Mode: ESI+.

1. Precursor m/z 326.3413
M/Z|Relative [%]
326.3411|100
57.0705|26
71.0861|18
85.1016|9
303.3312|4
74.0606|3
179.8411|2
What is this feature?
C21H44NO+; most likely C21H43NO as [M+H]+. No structure assigned. Elutes at 6.6 min.
Peaks: 57.0705 = C4H9+; 71.0861 = C5H11+; 74.0606 = C3H8NO+; 85.1016 = C6H13+; 326.3411 = precursor
Structure candidates for C21H43NO [M+H]+, most likely first: N-icosylformamide, CCCCCCCCCCCCCCCCCCCCNC=O 0.19; not listed 0.81

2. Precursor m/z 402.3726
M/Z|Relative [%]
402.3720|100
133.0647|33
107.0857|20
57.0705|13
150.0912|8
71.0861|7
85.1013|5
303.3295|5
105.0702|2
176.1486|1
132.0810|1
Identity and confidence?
C27H48NO+; most likely C27H47NO as [M+H]+. No structure assigned. Elutes at 6.8 min.
Peaks: 57.0705 = C4H9+; 71.0861 = C5H11+; 85.1013 = C6H13+; 105.0702 = C8H9+; 107.0857 = C8H11+; 133.0647 = C9H9O+; 150.0912 = C9H12NO+; 402.3720 = precursor
Structure candidates for C27H47NO [M+H]+, most likely first: 2,3-dimethyl-N-octadecylbenzamide, CCCCCCCCCCCCCCCCCCNC(=O)c1cccc(C)c1C 0.35; CCCCCCCCCCCCCCCCCCNC(=O)c1cc(C)cc(C)c1 (in silico) 0.05; CCCCCCCCCCCCCCCCCCNC(=O)c1ccc(C)cc1C (in silico) 0.04; not listed 0.56

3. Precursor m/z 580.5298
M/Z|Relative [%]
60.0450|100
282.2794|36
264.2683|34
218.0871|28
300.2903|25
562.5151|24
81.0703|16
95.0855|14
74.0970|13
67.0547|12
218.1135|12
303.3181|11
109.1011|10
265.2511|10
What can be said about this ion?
C36H70NO4+; most likely C36H69NO4 as [M+H]+. No structure assigned. Elutes at 6.8 min.
Peaks: 60.0450 = C2H6NO+; 67.0547 = C5H7+; 74.0970 = C4H12N+; 81.0703 = C6H9+; 95.0855 = C7H11+; 109.1011 = C8H13+; 264.2683 = C18H34N+; 282.2794 = C18H36NO+; 300.2903 = C18H38NO2+

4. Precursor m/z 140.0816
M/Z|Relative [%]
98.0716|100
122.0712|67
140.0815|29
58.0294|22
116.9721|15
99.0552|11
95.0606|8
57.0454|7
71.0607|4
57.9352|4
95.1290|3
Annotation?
C6H10N3O+; most likely C6H9N3O as [M+H]+. No structure assigned. Elutes at 7.0 min.
Peaks: 57.0454 = C2H5N2+ (loss of C4H5NO); 58.0294 = C2H4NO+ (loss of C4H6N2); 71.0607 = C3H7N2+ (loss of C3H3NO); 95.0606 = C5H7N2+ (loss of CH3NO); 98.0716 = C4H8N3+ (loss of C2H2O); 99.0552 = C4H7N2O+ (loss of C2H3N); 122.0712 = C6H8N3+ (loss of H2O); 140.0815 = precursor
Structure candidates for C6H9N3O [M+H]+, most likely first: N-(1-methylpyrazol-4-yl)acetamide, CC(=O)Nc1cnn(C)c1 0.05; N-(2-methyl-1H-imidazol-5-yl)acetamide, CC(=O)Nc1cnc(C)[nH]1 0.05; not listed 0.90

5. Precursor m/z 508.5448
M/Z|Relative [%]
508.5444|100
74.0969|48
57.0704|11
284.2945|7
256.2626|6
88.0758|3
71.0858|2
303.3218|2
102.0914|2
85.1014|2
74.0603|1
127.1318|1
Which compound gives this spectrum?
C34H70NO+; most likely C34H69NO as [M+H]+. No structure assigned. Class: Fatty Acyls. Elutes at 7.0 min.
Peaks: 57.0704 = C4H9+; 71.0858 = C5H11+; 74.0969 = C4H12N+; 88.0758 = C4H10NO+; 256.2626 = C16H34NO+; 284.2945 = C18H38NO+; 508.5444 = precursor
Structure candidates for C34H69NO [M+H]+, most likely first: N-octadecylhexadecanamide, CCCCCCCCCCCCCCCCCCNC(=O)CCCCCCCCCCCCCCC 0.09; CCCCCCCCCCCCCCCCCCCCCCCCCCCCCC(=O)N(CC)CC (in silico) 0.03; not listed 0.88

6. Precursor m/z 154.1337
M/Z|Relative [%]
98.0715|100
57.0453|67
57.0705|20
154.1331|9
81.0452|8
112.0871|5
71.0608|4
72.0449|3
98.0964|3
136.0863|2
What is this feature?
C8H16N3+; most likely C8H15N3 as [M+H]+. No structure assigned. Elutes at 7.2 min.
Peaks: 57.0453 = C2H5N2+ (loss of C6H11N); 57.0705 = C4H9+ (loss of C4H7N3); 71.0608 = C3H7N2+ (loss of C5H9N); 81.0452 = C4H5N2+ (loss of C4H11N); 98.0715 = C4H8N3+ (loss of C4H8); 112.0871 = C5H10N3+ (loss of C3H6); 154.1331 = precursor

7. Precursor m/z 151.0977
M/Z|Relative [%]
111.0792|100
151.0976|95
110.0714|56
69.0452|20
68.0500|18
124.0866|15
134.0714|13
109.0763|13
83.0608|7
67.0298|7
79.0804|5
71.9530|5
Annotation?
Ion formula C7H11N4+; adduct and structure open. Elutes at 7.2 min.
Peaks: 67.0298 = C3H3N2+ (loss of C4H8N2); 68.0500 = C4H6N+ (loss of C3H5N3); 69.0452 = C3H5N2+ (loss of C4H6N2); 83.0608 = C4H7N2+ (loss of C3H4N2); 109.0763 = C6H9N2+ (loss of CH2N2); 110.0714 = C5H8N3+ (loss of C2H3N); 124.0866 = C6H10N3+ (loss of HCN); 134.0714 = C7H8N3+ (loss of NH3); 151.0976 = precursor

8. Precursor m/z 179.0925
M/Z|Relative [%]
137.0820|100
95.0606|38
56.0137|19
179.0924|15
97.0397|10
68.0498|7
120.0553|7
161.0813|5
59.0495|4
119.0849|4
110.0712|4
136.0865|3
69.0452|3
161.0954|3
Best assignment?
Ion formula C8H11N4O+; adduct and structure open. Elutes at 7.3 min.
Peaks: 56.0137 = C2H2NO+; 59.0495 = C3H7O+; 68.0498 = C4H6N+; 95.0606 = C5H7N2+ (loss of C3H4N2O); 97.0397 = C4H5N2O+ (loss of C4H6N2); 120.0553 = C6H6N3+ (loss of C2H5NO); 137.0820 = C6H9N4+ (loss of C2H2O); 161.0813 = C8H9N4+ (loss of H2O); 179.0924 = precursor

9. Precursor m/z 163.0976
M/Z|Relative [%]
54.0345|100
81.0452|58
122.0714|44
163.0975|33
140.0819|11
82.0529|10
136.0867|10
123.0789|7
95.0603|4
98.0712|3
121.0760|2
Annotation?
Ion formula C8H11N4+; adduct and structure open. Elutes at 7.3 min.
Peaks: 54.0345 = C3H4N+; 81.0452 = C4H5N2+ (loss of C4H6N2); 95.0603 = C5H7N2+ (loss of C3H4N2); 122.0714 = C6H8N3+ (loss of C2H3N); 136.0867 = C7H10N3+ (loss of HCN); 163.0975 = precursor

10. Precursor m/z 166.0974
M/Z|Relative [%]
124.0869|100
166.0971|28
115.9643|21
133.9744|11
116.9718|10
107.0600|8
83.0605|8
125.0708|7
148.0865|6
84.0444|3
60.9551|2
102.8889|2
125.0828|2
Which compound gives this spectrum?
C8H12N3O+; most likely C8H11N3O as [M+H]+. No structure assigned. Elutes at 7.5 min.
Peaks: 83.0605 = C4H7N2+ (loss of C4H5NO); 107.0600 = C6H7N2+ (loss of C2H5NO); 124.0869 = C6H10N3+ (loss of C2H2O); 125.0708 = C6H9N2O+ (loss of C2H3N); 148.0865 = C8H10N3+ (loss of H2O); 166.0971 = precursor

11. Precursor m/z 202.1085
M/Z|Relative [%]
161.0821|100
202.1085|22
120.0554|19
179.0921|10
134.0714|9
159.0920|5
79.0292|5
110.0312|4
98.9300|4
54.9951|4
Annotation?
Ion formula C10H12N5+; adduct and structure open. Elutes at 7.6 min.
Peaks: 79.0292 = C4H3N2+; 120.0554 = C6H6N3+ (loss of C4H6N2); 134.0714 = C7H8N3+ (loss of C3H4N2); 161.0821 = C8H9N4+ (loss of C2H3N); 202.1085 = precursor

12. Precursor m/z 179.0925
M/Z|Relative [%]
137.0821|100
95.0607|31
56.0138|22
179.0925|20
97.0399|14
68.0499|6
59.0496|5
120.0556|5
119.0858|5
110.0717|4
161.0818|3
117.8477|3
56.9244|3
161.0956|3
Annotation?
Ion formula C8H11N4O+; adduct and structure open. Elutes at 7.7 min.
Peaks: 56.0138 = C2H2NO+; 59.0496 = C3H7O+; 68.0499 = C4H6N+; 95.0607 = C5H7N2+ (loss of C3H4N2O); 97.0399 = C4H5N2O+ (loss of C4H6N2); 120.0556 = C6H6N3+ (loss of C2H5NO); 137.0821 = C6H9N4+ (loss of C2H2O); 179.0925 = precursor

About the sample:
Organism: Streptomyces sp.
Instrument: Q Exactive HF
Project: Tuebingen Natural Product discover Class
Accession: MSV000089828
